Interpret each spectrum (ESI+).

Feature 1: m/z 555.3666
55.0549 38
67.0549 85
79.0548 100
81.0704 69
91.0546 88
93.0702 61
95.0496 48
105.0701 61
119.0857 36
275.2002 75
Ion formula C34H51O6+; adduct and structure open. Confidence 0.98. Elutes at 14.5 min.
Fragment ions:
- m/z 55.0549 C4H7+
- m/z 67.0549 C5H7+
- m/z 79.0548 C6H7+
- m/z 81.0704 C6H9+
- m/z 91.0546 C7H7+
- m/z 93.0702 C7H9+
- m/z 95.0496 C6H7O+
- m/z 105.0701 C8H9+
- m/z 119.0857 C9H11+
- m/z 275.2002 C18H27O2+

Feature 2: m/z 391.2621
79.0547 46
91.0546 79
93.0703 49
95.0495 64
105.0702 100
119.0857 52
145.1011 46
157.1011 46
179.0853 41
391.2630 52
Level 3: related to the [M+H-H2O]+ ion of a known compound, CC1(O)CCC2C3CC(O)C4=CC(O)CCC4(C)C3(F)C(O)CC21C, with +C4H6 (+54.0470 Da). 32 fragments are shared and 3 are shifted. That gives C24H36FO3+. The scaffold is a hypothesis. Elutes at 14.6 min.
Fragment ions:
- m/z 91.0546 C7H7+
- m/z 93.0703 C7H9+
- m/z 105.0702 C8H9+
- m/z 119.0857 C9H11+
- m/z 145.1011 C11H13+
- m/z 157.1011 C12H13+
- m/z 179.0853 C14H11+
- m/z 391.2630 C24H36FO3+ precursor

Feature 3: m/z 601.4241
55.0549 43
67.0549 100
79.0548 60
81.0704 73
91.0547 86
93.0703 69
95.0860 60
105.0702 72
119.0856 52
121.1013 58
Ion formula C40H57O4+; adduct and structure open. Likely class: Prenol lipids. Confidence 0.99. Elutes at 14.6 min.
Fragment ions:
- m/z 55.0549 C4H7+
- m/z 67.0549 C5H7+
- m/z 79.0548 C6H7+
- m/z 81.0704 C6H9+
- m/z 91.0547 C7H7+
- m/z 93.0703 C7H9+
- m/z 95.0860 C7H11+
- m/z 105.0702 C8H9+
- m/z 119.0856 C9H11+
- m/z 121.1013 C9H13+

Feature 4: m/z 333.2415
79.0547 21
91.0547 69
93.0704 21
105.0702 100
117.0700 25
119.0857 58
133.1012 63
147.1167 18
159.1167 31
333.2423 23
Ion formula C21H33O3+; adduct and structure open. Confidence 0.99. Elutes at 14.6 min.
Fragment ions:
- m/z 79.0547 C6H7+
- m/z 91.0547 C7H7+
- m/z 93.0704 C7H9+
- m/z 105.0702 C8H9+
- m/z 117.0700 C9H9+
- m/z 119.0857 C9H11+
- m/z 133.1012 C10H13+
- m/z 147.1167 C11H15+
- m/z 159.1167 C12H15+
- m/z 333.2423 C21H33O3+ precursor

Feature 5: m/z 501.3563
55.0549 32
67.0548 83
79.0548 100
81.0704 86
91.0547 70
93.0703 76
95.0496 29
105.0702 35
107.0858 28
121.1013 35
Formula only (level 4): ion C31H49O5+; adduct uncertain. Elutes at 14.7 min.
Fragment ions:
- m/z 55.0549 C4H7+
- m/z 67.0548 C5H7+
- m/z 79.0548 C6H7+
- m/z 81.0704 C6H9+
- m/z 91.0547 C7H7+
- m/z 93.0703 C7H9+
- m/z 95.0496 C6H7O+
- m/z 105.0702 C8H9+
- m/z 107.0858 C8H11+
- m/z 121.1013 C9H13+

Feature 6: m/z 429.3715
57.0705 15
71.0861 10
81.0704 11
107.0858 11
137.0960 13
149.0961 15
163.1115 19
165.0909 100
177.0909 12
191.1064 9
Ion formula C29H49O2+; adduct and structure open. Likely class: Prenol lipids. Confidence 0.98. Elutes at 14.7 min.
Fragment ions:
- m/z 57.0705 C4H9+
- m/z 71.0861 C5H11+
- m/z 81.0704 C6H9+
- m/z 107.0858 C8H11+
- m/z 137.0960 C9H13O+
- m/z 149.0961 C10H13O+
- m/z 163.1115 C11H15O+
- m/z 165.0909 C10H13O2+
- m/z 177.0909 C11H13O2+
- m/z 191.1064 C12H15O2+
Structure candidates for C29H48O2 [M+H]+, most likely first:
- Cc1c(C)c2c(c(C)c1O)CCC(C)(C=CCC(C)CCCC(C)CCCC(C)C)O2 0.26
- something else 0.74

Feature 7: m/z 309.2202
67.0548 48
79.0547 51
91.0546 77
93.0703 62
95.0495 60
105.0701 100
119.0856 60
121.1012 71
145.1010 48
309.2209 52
Ion formula C22H29O+; adduct and structure open. Confidence 0.97. Elutes at 14.7 min.
Fragment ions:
- m/z 67.0548 C5H7+
- m/z 79.0547 C6H7+
- m/z 91.0546 C7H7+
- m/z 93.0703 C7H9+
- m/z 95.0495 C6H7O+
- m/z 105.0701 C8H9+
- m/z 119.0856 C9H11+
- m/z 121.1012 C9H13+
- m/z 145.1010 C11H13+
- m/z 309.2209 C22H29O+ precursor

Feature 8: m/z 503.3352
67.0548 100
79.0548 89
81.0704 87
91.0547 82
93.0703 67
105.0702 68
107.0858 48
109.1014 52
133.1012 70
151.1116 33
Ion formula C30H47O6+; adduct and structure open. Confidence 0.99. Elutes at 14.8 min.
Fragment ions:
- m/z 67.0548 C5H7+
- m/z 79.0548 C6H7+
- m/z 81.0704 C6H9+
- m/z 91.0547 C7H7+
- m/z 93.0703 C7H9+
- m/z 105.0702 C8H9+
- m/z 107.0858 C8H11+
- m/z 109.1014 C8H13+
- m/z 133.1012 C10H13+
- m/z 151.1116 C10H15O+

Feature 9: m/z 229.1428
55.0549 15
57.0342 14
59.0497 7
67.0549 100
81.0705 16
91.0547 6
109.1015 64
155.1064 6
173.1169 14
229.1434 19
Ion C12H21O4+, likely [M+H]+ of C12H20O4; structure open. Confidence 0.94. Elutes at 14.8 min.
Fragment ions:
- m/z 55.0549 C4H7+
- m/z 57.0342 C3H5O+
- m/z 59.0497 C3H7O+
- m/z 67.0549 C5H7+
- m/z 81.0705 C6H9+
- m/z 91.0547 C7H7+
- m/z 109.1015 C8H13+
- m/z 155.1064 C9H15O2+ (C3H6O2 lost)
- m/z 173.1169 C9H17O3+ (C3H4O lost)
- m/z 229.1434 C12H21O4+ precursor

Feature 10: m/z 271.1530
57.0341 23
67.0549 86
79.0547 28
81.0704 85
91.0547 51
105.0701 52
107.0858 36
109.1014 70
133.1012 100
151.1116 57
Ion formula C14H23O5+; adduct and structure open. Confidence 0.99. Elutes at 14.8 min.
Fragment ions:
- m/z 57.0341 C3H5O+
- m/z 67.0549 C5H7+
- m/z 79.0547 C6H7+
- m/z 81.0704 C6H9+
- m/z 91.0547 C7H7+
- m/z 105.0701 C8H9+
- m/z 107.0858 C8H11+
- m/z 109.1014 C8H13+
- m/z 133.1012 C10H13+
- m/z 151.1116 C10H15O+

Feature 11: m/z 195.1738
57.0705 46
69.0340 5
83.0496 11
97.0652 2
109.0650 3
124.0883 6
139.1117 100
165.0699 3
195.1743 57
Ion C13H23O+, likely [M+H]+ of C13H22O; structure open. Confidence 0.91. Elutes at 14.9 min.
Fragment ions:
- m/z 57.0705 C4H9+
- m/z 69.0340 C4H5O+
- m/z 83.0496 C5H7O+
- m/z 139.1117 C9H15O+ (C4H8 lost)
- m/z 195.1743 C13H23O+ precursor

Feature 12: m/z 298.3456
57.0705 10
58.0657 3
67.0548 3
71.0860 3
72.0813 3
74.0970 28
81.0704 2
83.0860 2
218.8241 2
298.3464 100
Ion formula C20H44N+; adduct and structure open. Likely class: Organonitrogen compounds. Confidence 1.00. Elutes at 15.1 min.
Fragment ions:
- m/z 57.0705 C4H9+
- m/z 58.0657 C3H8N+
- m/z 71.0860 C5H11+
- m/z 72.0813 C4H10N+
- m/z 74.0970 C4H12N+
- m/z 83.0860 C6H11+
- m/z 298.3464 C20H44N+ precursor

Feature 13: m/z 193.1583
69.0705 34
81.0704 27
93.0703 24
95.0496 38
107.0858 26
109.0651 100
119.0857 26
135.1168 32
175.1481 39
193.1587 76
Ion formula C13H21O+; adduct and structure open. Confidence 1.00. Elutes at 15.2 min.
Fragment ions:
- m/z 69.0705 C5H9+
- m/z 81.0704 C6H9+
- m/z 93.0703 C7H9+
- m/z 95.0496 C6H7O+ (C7H14 lost)
- m/z 107.0858 C8H11+ (C5H10O lost)
- m/z 109.0651 C7H9O+ (C6H12 lost)
- m/z 119.0857 C9H11+ (C4H10O lost)
- m/z 135.1168 C10H15+ (C3H6O lost)
- m/z 175.1481 C13H19+ (H2O lost)
- m/z 193.1587 C13H21O+ precursor
Structure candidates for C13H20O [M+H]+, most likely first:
- Ionone, CC(=O)C=CC1C(C)=CCCC1(C)C 0.39
- pseudoionone, CC(=O)C=CC=C(C)CCC=C(C)C 0.10
- 7-methyl-4-propan-2-yl-1,3,3a,4,5,7a-hexahydroinden-2-one, CC1=CCC(C(C)C)C2CC(=O)CC12 0.04
- something else 0.47

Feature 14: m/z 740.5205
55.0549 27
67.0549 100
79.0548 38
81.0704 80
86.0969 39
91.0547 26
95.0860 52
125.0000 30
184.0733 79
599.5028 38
Ion formula C41H75NO8P+; adduct and structure open. Likely class: Glycerophospholipids. Confidence 0.99. Elutes at 15.2 min.
Fragment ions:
- m/z 55.0549 C4H7+
- m/z 67.0549 C5H7+
- m/z 79.0548 C6H7+
- m/z 81.0704 C6H9+
- m/z 86.0969 C5H12N+
- m/z 91.0547 C7H7+
- m/z 95.0860 C7H11+
- m/z 125.0000 C2H6O4P+
- m/z 184.0733 C5H15NO4P+
- m/z 599.5028 C39H67O4+

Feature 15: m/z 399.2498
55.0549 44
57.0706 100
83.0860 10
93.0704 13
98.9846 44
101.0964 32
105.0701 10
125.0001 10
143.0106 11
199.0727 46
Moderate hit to Tri(butoxyethyl)phosphate, CCCCOCCOP(=O)(OCCOCCCC)OCCOCCCC; C18H39O7P as [M+H]+. The formula is firmer than the structure. Class: Organic acids and derivatives > Organic phosphoric acids and derivatives. Elutes at 15.3 min.
Fragment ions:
- m/z 55.0549 C4H7+
- m/z 57.0706 C4H9+
- m/z 83.0860 C6H11+
- m/z 98.9846 H4O4P+
- m/z 101.0964 C6H13O+
- m/z 125.0001 C2H6O4P+
- m/z 143.0106 C2H8O5P+
- m/z 199.0727 C6H16O5P+

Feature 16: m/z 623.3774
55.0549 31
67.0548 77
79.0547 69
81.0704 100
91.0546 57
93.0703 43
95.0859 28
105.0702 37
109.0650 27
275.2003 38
Best ion formula, uncertain: C34H55O10+. Confidence 0.56. Elutes at 15.3 min.
Fragment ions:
- m/z 55.0549 C4H7+
- m/z 67.0548 C5H7+
- m/z 79.0547 C6H7+
- m/z 81.0704 C6H9+
- m/z 91.0546 C7H7+
- m/z 93.0703 C7H9+
- m/z 95.0859 C7H11+
- m/z 105.0702 C8H9+
- m/z 109.0650 C7H9O+
- m/z 275.2003 C18H27O2+

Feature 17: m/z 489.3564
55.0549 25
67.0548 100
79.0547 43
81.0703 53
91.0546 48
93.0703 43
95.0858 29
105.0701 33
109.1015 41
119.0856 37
Ion formula C30H49O5+; adduct and structure open. Confidence 1.00. Elutes at 15.3 min.
Fragment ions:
- m/z 55.0549 C4H7+
- m/z 67.0548 C5H7+
- m/z 79.0547 C6H7+
- m/z 81.0703 C6H9+
- m/z 91.0546 C7H7+
- m/z 93.0703 C7H9+
- m/z 95.0858 C7H11+
- m/z 105.0701 C8H9+
- m/z 109.1015 C8H13+
- m/z 119.0856 C9H11+

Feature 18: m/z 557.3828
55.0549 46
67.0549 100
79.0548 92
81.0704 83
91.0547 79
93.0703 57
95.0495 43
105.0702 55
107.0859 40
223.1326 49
Ion formula C34H53O6+; adduct and structure open. Confidence 0.96. Elutes at 15.4 min.
Fragment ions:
- m/z 55.0549 C4H7+
- m/z 67.0549 C5H7+
- m/z 79.0548 C6H7+
- m/z 81.0704 C6H9+
- m/z 91.0547 C7H7+
- m/z 93.0703 C7H9+
- m/z 95.0495 C6H7O+
- m/z 105.0702 C8H9+
- m/z 107.0859 C8H11+
- m/z 223.1326 C13H19O3+

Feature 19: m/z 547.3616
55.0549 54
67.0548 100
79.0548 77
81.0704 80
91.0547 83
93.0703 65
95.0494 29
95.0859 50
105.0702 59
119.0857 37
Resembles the [M+H]+ spectrum of Cucurbitacin q1 (CC(=O)OC(C)(C)C=CC(=O)C(C)(O)C1C(O)CC2(C)C3CC=C4C(CC(O)C(O)C4(C)C)C3(C)C(=O)CC12C, m/z 561.3422); the precursor differs by +H2 -O. 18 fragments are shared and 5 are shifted. Ion C32H51O7+, neutral C32H50O7. The formula is firmer than the structure. Elutes at 15.5 min.
Fragment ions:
- m/z 55.0549 C4H7+
- m/z 67.0548 C5H7+
- m/z 81.0704 C6H9+
- m/z 91.0547 C7H7+
- m/z 93.0703 C7H9+
- m/z 95.0494 C6H7O+
- m/z 95.0859 C7H11+
- m/z 105.0702 C8H9+
- m/z 119.0857 C9H11+

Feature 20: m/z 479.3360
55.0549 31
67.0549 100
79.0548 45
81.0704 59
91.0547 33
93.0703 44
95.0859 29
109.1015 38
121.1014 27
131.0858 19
Level 4: C28H47O6+. Elutes at 15.5 min.
Fragment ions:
- m/z 55.0549 C4H7+
- m/z 67.0549 C5H7+
- m/z 79.0548 C6H7+
- m/z 81.0704 C6H9+
- m/z 91.0547 C7H7+
- m/z 93.0703 C7H9+
- m/z 95.0859 C7H11+
- m/z 109.1015 C8H13+
- m/z 121.1014 C9H13+
- m/z 131.0858 C10H11+

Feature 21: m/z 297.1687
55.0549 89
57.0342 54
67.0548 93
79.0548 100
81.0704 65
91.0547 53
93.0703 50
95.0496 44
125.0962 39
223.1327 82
Ion formula C16H25O5+; adduct and structure open. Confidence 0.94. Elutes at 15.5 min.
Fragment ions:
- m/z 55.0549 C4H7+
- m/z 57.0342 C3H5O+
- m/z 67.0548 C5H7+
- m/z 79.0548 C6H7+
- m/z 81.0704 C6H9+
- m/z 91.0547 C7H7+
- m/z 93.0703 C7H9+
- m/z 95.0496 C6H7O+
- m/z 125.0962 C8H13O+
- m/z 223.1327 C13H19O3+ (C3H6O2 lost)

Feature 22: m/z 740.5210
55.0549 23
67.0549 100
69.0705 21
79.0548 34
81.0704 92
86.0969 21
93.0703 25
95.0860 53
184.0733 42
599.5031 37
Ion formula C41H75NO8P+; adduct and structure open. Likely class: Glycerophospholipids. Confidence 0.99. Elutes at 15.6 min.
Fragment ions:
- m/z 55.0549 C4H7+
- m/z 67.0549 C5H7+
- m/z 69.0705 C5H9+
- m/z 79.0548 C6H7+
- m/z 81.0704 C6H9+
- m/z 86.0969 C5H12N+
- m/z 93.0703 C7H9+
- m/z 95.0860 C7H11+
- m/z 184.0733 C5H15NO4P+
- m/z 599.5031 C39H67O4+

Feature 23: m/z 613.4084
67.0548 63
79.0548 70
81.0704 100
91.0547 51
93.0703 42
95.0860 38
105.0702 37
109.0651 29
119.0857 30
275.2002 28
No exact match. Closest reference: carbenoxolone, CC1(C(=O)O)CCC2(C)CCC3(C)C(=CC(=O)C4C5(C)CCC(OC(=O)CCC(=O)O)C(C)(C)C5CCC43C)C2C1 ([M+H]+ 571.3629), shifted by +42.0470 (+C3H6). 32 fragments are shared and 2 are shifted. So [M+H]+ of C37H56O7. The formula is firmer than the structure. Elutes at 15.7 min.
Fragment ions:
- m/z 67.0548 C5H7+
- m/z 79.0548 C6H7+
- m/z 81.0704 C6H9+
- m/z 91.0547 C7H7+
- m/z 93.0703 C7H9+
- m/z 95.0860 C7H11+
- m/z 105.0702 C8H9+
- m/z 109.0651 C7H9O+
- m/z 119.0857 C9H11+

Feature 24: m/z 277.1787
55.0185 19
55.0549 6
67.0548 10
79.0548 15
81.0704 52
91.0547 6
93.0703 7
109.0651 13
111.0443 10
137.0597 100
Ion formula C17H25O3+; adduct and structure open. Confidence 1.00. Elutes at 15.7 min.
Fragment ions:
- m/z 55.0185 C3H3O+
- m/z 55.0549 C4H7+
- m/z 67.0548 C5H7+
- m/z 79.0548 C6H7+
- m/z 81.0704 C6H9+
- m/z 91.0547 C7H7+
- m/z 93.0703 C7H9+
- m/z 109.0651 C7H9O+
- m/z 111.0443 C6H7O2+
- m/z 137.0597 C8H9O2+

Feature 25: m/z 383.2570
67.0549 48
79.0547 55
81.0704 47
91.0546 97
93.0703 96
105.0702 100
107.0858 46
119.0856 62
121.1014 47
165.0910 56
Level 3: related to the [M+H]+ ion of Tibolone, C#CC1(O)CCC2C3C(C)CC4=C(CCC(=O)C4)C3CCC21C, with +C4H6O (+70.0419 Da). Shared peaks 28, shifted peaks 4. So [M+H]+ of C25H34O3. The scaffold is a hypothesis. Elutes at 15.7 min.
Fragment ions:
- m/z 67.0549 C5H7+
- m/z 79.0547 C6H7+
- m/z 81.0704 C6H9+
- m/z 91.0546 C7H7+
- m/z 93.0703 C7H9+
- m/z 105.0702 C8H9+
- m/z 107.0858 C8H11+
- m/z 119.0856 C9H11+
- m/z 121.1014 C9H13+
- m/z 165.0910 C10H13O2+

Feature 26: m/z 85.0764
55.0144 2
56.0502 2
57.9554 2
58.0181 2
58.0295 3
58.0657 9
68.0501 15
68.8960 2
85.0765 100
Ion formula C4H9N2+; adduct and structure open. Confidence 1.00. Elutes at 15.8 min.
Fragment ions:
- m/z 56.0502 C3H6N+ (CH3N lost)
- m/z 58.0657 C3H8N+ (HCN lost)
- m/z 68.0501 C4H6N+ (NH3 lost)
- m/z 85.0765 C4H9N2+ precursor
Structure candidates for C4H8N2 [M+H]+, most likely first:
- 4-aminobutanenitrile, N#CCCCN 0.11
- 2-methylpropane-1,3-diimine, CC(C=N)C=N 0.04
- something else 0.85

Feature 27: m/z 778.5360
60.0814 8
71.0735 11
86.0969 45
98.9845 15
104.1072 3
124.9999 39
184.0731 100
Ion formula C42H78NNaO8P+; adduct and structure open. Likely class: Glycerophospholipids. Another ion of the same compound would help confirm this. Confidence 0.92. Elutes at 15.9 min.
Fragment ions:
- m/z 60.0814 C3H10N+
- m/z 86.0969 C5H12N+

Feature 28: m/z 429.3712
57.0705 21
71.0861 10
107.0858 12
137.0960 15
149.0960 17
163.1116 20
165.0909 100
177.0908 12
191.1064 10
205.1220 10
Ion formula C29H49O2+; adduct and structure open. Likely class: Prenol lipids. Confidence 0.98. Elutes at 16.0 min.
Fragment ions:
- m/z 57.0705 C4H9+
- m/z 71.0861 C5H11+
- m/z 107.0858 C8H11+
- m/z 137.0960 C9H13O+
- m/z 149.0960 C10H13O+
- m/z 163.1116 C11H15O+
- m/z 165.0909 C10H13O2+
- m/z 177.0908 C11H13O2+
- m/z 191.1064 C12H15O2+
- m/z 205.1220 C13H17O2+
Structure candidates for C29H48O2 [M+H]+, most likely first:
- Cc1c(C)c2c(c(C)c1O)CCC(C)(C=CCC(C)CCCC(C)CCCC(C)C)O2 0.26
- something else 0.74

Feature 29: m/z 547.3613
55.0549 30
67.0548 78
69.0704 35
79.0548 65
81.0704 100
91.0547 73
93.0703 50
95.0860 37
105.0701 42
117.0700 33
Best ion formula, uncertain: C32H51O7+. Another ion of the same compound would help confirm this. Confidence 0.90. Elutes at 16.1 min.
Fragment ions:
- m/z 55.0549 C4H7+
- m/z 67.0548 C5H7+
- m/z 69.0704 C5H9+
- m/z 79.0548 C6H7+
- m/z 81.0704 C6H9+
- m/z 91.0547 C7H7+
- m/z 93.0703 C7H9+
- m/z 95.0860 C7H11+
- m/z 105.0701 C8H9+
- m/z 117.0700 C9H9+

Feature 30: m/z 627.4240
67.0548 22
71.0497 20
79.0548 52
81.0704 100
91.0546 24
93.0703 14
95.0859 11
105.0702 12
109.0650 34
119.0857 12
Ion formula C38H59O7+; adduct and structure open. Another ion of the same compound would help confirm this. Confidence 0.90. Elutes at 16.2 min.
Fragment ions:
- m/z 67.0548 C5H7+
- m/z 71.0497 C4H7O+
- m/z 79.0548 C6H7+
- m/z 81.0704 C6H9+
- m/z 91.0546 C7H7+
- m/z 93.0703 C7H9+
- m/z 95.0859 C7H11+
- m/z 105.0702 C8H9+
- m/z 109.0650 C7H9O+
- m/z 119.0857 C9H11+

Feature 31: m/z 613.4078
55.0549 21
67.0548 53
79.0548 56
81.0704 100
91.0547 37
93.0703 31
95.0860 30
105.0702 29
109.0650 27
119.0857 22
Best ion formula, uncertain: C37H57O7+. Another ion of the same compound would help confirm this. Confidence 0.65. Elutes at 16.2 min.
Fragment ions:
- m/z 55.0549 C4H7+
- m/z 67.0548 C5H7+
- m/z 79.0548 C6H7+
- m/z 81.0704 C6H9+
- m/z 91.0547 C7H7+
- m/z 93.0703 C7H9+
- m/z 95.0860 C7H11+
- m/z 105.0702 C8H9+
- m/z 109.0650 C7H9O+
- m/z 119.0857 C9H11+

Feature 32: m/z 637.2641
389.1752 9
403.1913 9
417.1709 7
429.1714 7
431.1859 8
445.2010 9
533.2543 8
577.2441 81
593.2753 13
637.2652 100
Ion C36H37N4O7+, likely [M+H]+ of C36H36N4O7; structure open. Likely class: Tetrapyrroles and derivatives. Confidence 0.90. Elutes at 16.3 min.
Fragment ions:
- m/z 389.1752 C25H25O4+
- m/z 431.1859 C27H27O5+
- m/z 577.2441 C34H33N4O5+ (C2H4O2 lost)
- m/z 593.2753 C35H37N4O5+ (CO2 lost)
- m/z 637.2652 C36H37N4O7+ precursor

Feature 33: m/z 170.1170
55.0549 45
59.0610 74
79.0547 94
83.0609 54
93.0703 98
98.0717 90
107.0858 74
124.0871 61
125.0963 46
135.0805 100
Best ion formula, uncertain: C9H16NO2+. Confidence 0.86. Elutes at 16.3 min.
Fragment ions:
- m/z 55.0549 C4H7+
- m/z 79.0547 C6H7+ (C3H9NO2 lost)
- m/z 93.0703 C7H9+ (C2H7NO2 lost)
- m/z 107.0858 C8H11+ (CH5NO2 lost)
- m/z 125.0963 C8H13O+ (CH3NO lost)
- m/z 135.0805 C9H11O+ (H2O + NH3 lost)

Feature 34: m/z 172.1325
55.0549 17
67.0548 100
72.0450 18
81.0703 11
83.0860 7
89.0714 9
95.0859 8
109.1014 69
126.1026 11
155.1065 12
Ion formula C9H18NO2+; adduct and structure open. Confidence 1.00. Elutes at 16.3 min.
Fragment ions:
- m/z 55.0549 C4H7+
- m/z 67.0548 C5H7+
- m/z 81.0703 C6H9+ (C3H9NO2 lost)
- m/z 83.0860 C6H11+ (C3H7NO2 lost)
- m/z 95.0859 C7H11+ (C2H7NO2 lost)
- m/z 109.1014 C8H13+ (CH5NO2 lost)
- m/z 155.1065 C9H15O2+ (NH3 lost)

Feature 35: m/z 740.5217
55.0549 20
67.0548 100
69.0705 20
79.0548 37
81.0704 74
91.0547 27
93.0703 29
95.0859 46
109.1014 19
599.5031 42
Level 3: PE 36:4 | C41H74NO8P | [M+H]+. Only the total of carbons and double bonds is known. Elutes at 16.4 min.
Fragment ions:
- m/z 55.0549 C4H7+
- m/z 67.0548 C5H7+
- m/z 69.0705 C5H9+
- m/z 79.0548 C6H7+
- m/z 81.0704 C6H9+
- m/z 91.0547 C7H7+
- m/z 93.0703 C7H9+
- m/z 95.0859 C7H11+
- m/z 109.1014 C8H13+
- m/z 599.5031 C39H67O4+

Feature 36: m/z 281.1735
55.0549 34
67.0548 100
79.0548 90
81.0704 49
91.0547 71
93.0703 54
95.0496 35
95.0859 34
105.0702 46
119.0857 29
Ion formula C16H25O4+; adduct and structure open. Confidence 1.00. Elutes at 16.4 min.
Fragment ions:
- m/z 55.0549 C4H7+
- m/z 67.0548 C5H7+
- m/z 79.0548 C6H7+
- m/z 81.0704 C6H9+
- m/z 91.0547 C7H7+
- m/z 93.0703 C7H9+
- m/z 95.0496 C6H7O+
- m/z 95.0859 C7H11+
- m/z 105.0702 C8H9+
- m/z 119.0857 C9H11+

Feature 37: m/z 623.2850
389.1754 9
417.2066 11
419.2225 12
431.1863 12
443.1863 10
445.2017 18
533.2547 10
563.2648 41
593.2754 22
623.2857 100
Ion C36H39N4O6+, likely [M+H]+ of C36H38N4O6; structure open. Likely class: Tetrapyrroles and derivatives. Confidence 0.95. Elutes at 16.4 min.
Fragment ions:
- m/z 389.1754 C25H25O4+
- m/z 417.2066 C27H29O4+
- m/z 533.2547 C33H33N4O3+ (C3H6O3 lost)
- m/z 563.2648 C34H35N4O4+ (C2H4O2 lost)
- m/z 593.2754 C35H37N4O5+ (CH2O lost)
- m/z 623.2857 C36H39N4O6+ precursor
Structure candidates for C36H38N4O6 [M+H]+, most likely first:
- COC(=O)CCC1=C(C)c2cc3[nH]c(cc4nc(cc5[nH]c(cc1n2)c(CCC(=O)OC)c5C)C(C1CO1)=C4C)c(C1CO1)c3C 0.20
- something else 0.80

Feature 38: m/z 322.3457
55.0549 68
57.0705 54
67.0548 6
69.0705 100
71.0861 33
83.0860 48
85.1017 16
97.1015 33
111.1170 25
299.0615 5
Ion formula C22H44N+; adduct and structure open. Confidence 0.99. Elutes at 16.6 min.
Fragment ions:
- m/z 55.0549 C4H7+
- m/z 57.0705 C4H9+
- m/z 67.0548 C5H7+
- m/z 69.0705 C5H9+
- m/z 71.0861 C5H11+
- m/z 83.0860 C6H11+
- m/z 85.1017 C6H13+
- m/z 97.1015 C7H13+
- m/z 111.1170 C8H15+

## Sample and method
Organism or sample type: Arabidopsis thaliana
MS platform: Q Exactive
Extract: methanol-water (1:1)
Method: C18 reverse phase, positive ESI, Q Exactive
Treatment: wounding
Time: 6 h after wounding
Setting: ambient light
Material: leaves
Genotype: wild type (Col)
Title: Athaliana WT mutant 0-6h positive mode
